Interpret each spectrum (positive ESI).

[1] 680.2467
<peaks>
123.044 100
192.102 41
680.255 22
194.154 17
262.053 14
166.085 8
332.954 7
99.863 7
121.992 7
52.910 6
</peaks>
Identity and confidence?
Unknown. Retention 3.8 min.

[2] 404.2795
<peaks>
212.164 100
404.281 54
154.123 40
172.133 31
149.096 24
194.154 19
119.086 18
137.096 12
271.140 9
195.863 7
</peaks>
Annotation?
Composition C24H38NO4+; not identified further. Confidence 0.97. Retention 3.8 min.
Annotated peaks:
119.086: C9H11+
137.096: C9H13O+
149.096: C10H13O+
154.123: C9H16NO+
172.133: C9H18NO2+
194.154: C12H20NO+
212.164: C12H22NO2+
404.281: precursor

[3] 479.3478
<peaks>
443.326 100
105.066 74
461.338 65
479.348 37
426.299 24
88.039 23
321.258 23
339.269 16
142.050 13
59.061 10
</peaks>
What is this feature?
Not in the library, but it fragments like Asn-UDCA (CC(CCC(=O)NC(CC(N)=O)C(=O)O)C1CCC2C3C(O)CC4CC(O)CCC4(C)C3CCC12C) offset by -27.9949 = -CO. Ion C27H47N2O5+, neutral C27H46N2O5. The formula is firmer than the structure. Retention 3.9 min.
Annotated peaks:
59.061: C2H7N2+
88.039: C3H6NO2+
105.066: C3H9N2O2+
321.258: C24H33+
339.269: C24H35O+
443.326: C27H43N2O3+ (2 H2O lost)
461.338: C27H45N2O4+ (H2O lost)
479.348: precursor

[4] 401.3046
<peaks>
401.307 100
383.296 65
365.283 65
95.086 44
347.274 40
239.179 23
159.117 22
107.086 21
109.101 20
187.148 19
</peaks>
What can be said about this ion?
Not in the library, but it fragments like 9-acetyl-17-hydroxy-10,14-dimethyl-20-oxahexacyclo[11.9.0.0<2,10>.0<4,9>.0<14, 19>.0<19,21>]docosane (CC(=O)C12CCCCC1CC1C3CC4OC45CC(O)CCC5(C)C3CCC12C) offset by +14.0157 = +CH2. Likely C26H40O3, observed as [M+H]+. The link is tentative. Retention 3.9 min.
Annotated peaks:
95.086: C7H11+
107.086: C8H11+
109.101: C8H13+
159.117: C12H15+
187.148: C14H19+
239.179: C18H23+
347.274: C26H35+ (3 H2O lost)
365.283: C26H37O+ (2 H2O lost)
383.296: C26H39O2+ (H2O lost)
401.307: precursor

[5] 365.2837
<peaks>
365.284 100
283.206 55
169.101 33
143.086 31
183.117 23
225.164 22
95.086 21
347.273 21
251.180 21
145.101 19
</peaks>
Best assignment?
Composition C26H37O+; not identified further. Confidence 0.99. Possibly an in-source product of scan 4. Retention 3.9 min.
Annotated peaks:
95.086: C7H11+
143.086: C11H11+
145.101: C11H13+
169.101: C13H13+
183.117: C14H15+
225.164: C17H21+
251.180: C19H23+
283.206: C20H27O+ (C6H10 lost)
347.273: C26H35+ (H2O lost)
365.284: precursor

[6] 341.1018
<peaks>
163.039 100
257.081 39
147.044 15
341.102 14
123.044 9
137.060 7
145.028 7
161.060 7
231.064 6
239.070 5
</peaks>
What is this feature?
Likely formula C19H16O6 ([M+H]+, ion C19H17O6+). Confidence 0.96. Retention 3.9 min.
Annotated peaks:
123.044: C7H7O2+
137.060: C8H9O2+
145.028: C9H5O2+
147.044: C9H7O2+
161.060: C10H9O2+
163.039: C9H7O3+
239.070: C15H11O3+
257.081: C15H13O4+ (C4H4O2 lost)
341.102: precursor
Ranked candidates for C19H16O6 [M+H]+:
0.49 tetrahydroxycurcumin, O=C(C=Cc1ccc(O)c(O)c1)CC(=O)C=Cc1ccc(O)c(O)c1
0.05 O=C(C=Cc1cc(O)ccc1O)CC(=O)C=Cc1cccc(O)c1O
0.04 O=C(C=Cc1ccc(O)c(O)c1)CC(=O)C=Cc1cc(O)ccc1O
0.42 none of these

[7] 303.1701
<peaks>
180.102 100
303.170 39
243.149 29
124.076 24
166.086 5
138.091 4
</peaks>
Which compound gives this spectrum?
Composition C17H23N2O3+; not identified further. Class: Tetrapyrroles and derivatives. Confidence 0.97. Retention 3.9 min.
Annotated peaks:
124.076: C7H10NO+
166.086: C9H12NO2+
180.102: C10H14NO2+
243.149: C15H19N2O+ (C2H4O2 lost)
303.170: precursor

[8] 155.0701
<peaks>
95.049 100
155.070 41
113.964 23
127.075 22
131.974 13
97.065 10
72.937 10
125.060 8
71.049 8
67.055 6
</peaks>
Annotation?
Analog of 3,4-Dimethoxy-5-hydroxybenzaldehyde (COc1cc(C=O)cc(O)c1OC); mass difference -27.9949, -CO. That gives C8H10O3 ([M+H]+). The scaffold is a hypothesis. Retention 4.0 min.
Annotated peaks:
67.055: C5H7+ (C3H4O3 lost)
95.049: C6H7O+ (C2H4O2 lost)
127.075: C7H11O2+ (CO lost)
155.070: precursor

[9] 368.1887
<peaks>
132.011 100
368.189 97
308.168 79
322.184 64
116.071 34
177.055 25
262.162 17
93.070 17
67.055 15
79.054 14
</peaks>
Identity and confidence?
Likely formula C19H29NO4S ([M+H]+, ion C19H30NO4S+). Confidence 0.90. Retention 4.0 min.
Annotated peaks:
67.055: C5H7+
79.054: C6H7+
93.070: C7H9+
116.071: C5H10NO2+
132.011: C4H6NO2S+
177.055: C10H9O3+
262.162: C16H24NS+
308.168: C17H26NO2S+ (C2H4O2 lost)
322.184: C18H28NO2S+ (CH2O2 lost)
368.189: precursor

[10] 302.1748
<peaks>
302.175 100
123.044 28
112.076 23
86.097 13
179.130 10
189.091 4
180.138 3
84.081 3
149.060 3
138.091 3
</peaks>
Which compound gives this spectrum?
Likely formula C18H23NO3 ([M+H]+, ion C18H24NO3+). Confidence 0.95. Retention 4.0 min.
Annotated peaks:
84.081: C5H10N+
86.097: C5H12N+
112.076: C6H10NO+
123.044: C7H7O2+
138.091: C8H12NO+
149.060: C9H9O2+
179.130: C11H17NO+•
180.138: C11H18NO+
189.091: C12H13O2+
302.175: precursor
Ranked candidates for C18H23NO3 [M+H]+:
0.19 O=C(C=CC=CCCc1ccc(O)c(O)c1)N1CCCCC1 (in silico)
0.81 none of these

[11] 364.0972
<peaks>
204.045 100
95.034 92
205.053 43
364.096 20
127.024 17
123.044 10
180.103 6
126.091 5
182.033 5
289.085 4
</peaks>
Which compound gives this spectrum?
No annotation. Retention 4.0 min.

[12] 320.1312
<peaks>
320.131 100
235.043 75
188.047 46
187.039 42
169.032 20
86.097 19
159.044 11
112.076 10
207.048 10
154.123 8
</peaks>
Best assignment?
Likely formula C17H21NO3S ([M+H]+, ion C17H22NO3S+). Confidence 0.96. Retention 4.0 min.
Annotated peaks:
86.097: C5H12N+
112.076: C6H10NO+
154.123: C9H16NO+
159.044: C10H7O2+
169.032: C8H9O2S+
187.039: C11H7O3+
188.047: C11H8O3+•
207.048: C11H11O2S+
235.043: C12H11O3S+ (C5H11N lost)
320.131: precursor

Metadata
Organism: Homo sapiens
MS platform: Q Exactive
This injection: material: feces; treatment: Rox diet; clinical group: rheumatoid arthritis; time: day 0 of diet
Dataset: Pilot Data - Human Rheumatoid arthritis
MassIVE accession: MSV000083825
